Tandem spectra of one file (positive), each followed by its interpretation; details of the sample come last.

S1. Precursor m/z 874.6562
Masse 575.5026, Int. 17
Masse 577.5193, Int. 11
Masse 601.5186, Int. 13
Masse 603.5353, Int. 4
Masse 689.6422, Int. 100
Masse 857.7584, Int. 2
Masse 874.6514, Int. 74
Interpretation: Level 3: PS 42:1 | C48H92NO10P | [M+H]+. Retention time: 12.1 min.
Peak formulas, by exact mass: 575.5026: C37H67O4+; 577.5193: C37H69O4+; 601.5186: C39H69O4+; 603.5353: C39H71O4+; 689.6422: C45H85O4+; 874.6514: C48H93NO10P+ (precursor)

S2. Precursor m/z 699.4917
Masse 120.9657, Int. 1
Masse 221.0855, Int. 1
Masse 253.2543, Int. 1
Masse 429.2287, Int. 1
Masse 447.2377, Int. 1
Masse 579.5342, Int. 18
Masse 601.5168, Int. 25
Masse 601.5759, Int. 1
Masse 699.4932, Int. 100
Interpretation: Likely formula C37H73O8P ([M+Na]+, ion C37H73NaO8P+). Likely class: Glycerophospholipids. Retention time: 11.8 min.
Peak formulas, by exact mass: 579.5342: C35H72NaO4+; 601.5168: C37H70NaO4+ (loss of H3PO4); 699.4932: C37H73NaO8P+ (precursor)

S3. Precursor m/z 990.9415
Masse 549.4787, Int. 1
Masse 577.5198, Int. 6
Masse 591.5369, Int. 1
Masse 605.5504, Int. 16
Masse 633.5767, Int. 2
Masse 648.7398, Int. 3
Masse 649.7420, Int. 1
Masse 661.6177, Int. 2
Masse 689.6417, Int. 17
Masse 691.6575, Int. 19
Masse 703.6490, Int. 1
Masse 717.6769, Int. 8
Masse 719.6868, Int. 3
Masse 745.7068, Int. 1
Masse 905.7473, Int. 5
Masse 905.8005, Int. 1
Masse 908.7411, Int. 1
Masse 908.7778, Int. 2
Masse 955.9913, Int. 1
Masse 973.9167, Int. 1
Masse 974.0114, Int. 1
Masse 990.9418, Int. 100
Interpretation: [M+NH4]+ of TG 60:1, C63H120O6 (rule-based lipid annotation). Retention time: 11.8 min.
Peak formulas, by exact mass: 577.5198: C37H69O4+; 605.5504: C39H73O4+; 648.7398: C45H94N+; 661.6177: C43H81O4+; 689.6417: C45H85O4+; 691.6575: C45H87O4+; 717.6769: C47H89O4+; 745.7068: C49H93O4+; 973.9167: C63H121O6+ (loss of NH3); 990.9418: C63H124NO6+ (precursor)

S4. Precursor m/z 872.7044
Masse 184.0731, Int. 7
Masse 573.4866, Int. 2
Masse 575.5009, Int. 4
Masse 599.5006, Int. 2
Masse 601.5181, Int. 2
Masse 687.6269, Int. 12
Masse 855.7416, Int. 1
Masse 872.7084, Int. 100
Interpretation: Lipid: PC 42:1 (C50H98NO8P, [M+H]+). Retention time: 12.4 min.
Peak formulas, by exact mass: 184.0731: C5H15NO4P+; 575.5009: C37H67O4+; 687.6269: C45H83O4+; 872.7084: C50H99NO8P+ (precursor)

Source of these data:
Species: Mus musculus
Material: dorsal root ganglia
Treatment: high-fat diet plus streptozotocin
Strain: C57BL/6
Time: 24 weeks of age
Title: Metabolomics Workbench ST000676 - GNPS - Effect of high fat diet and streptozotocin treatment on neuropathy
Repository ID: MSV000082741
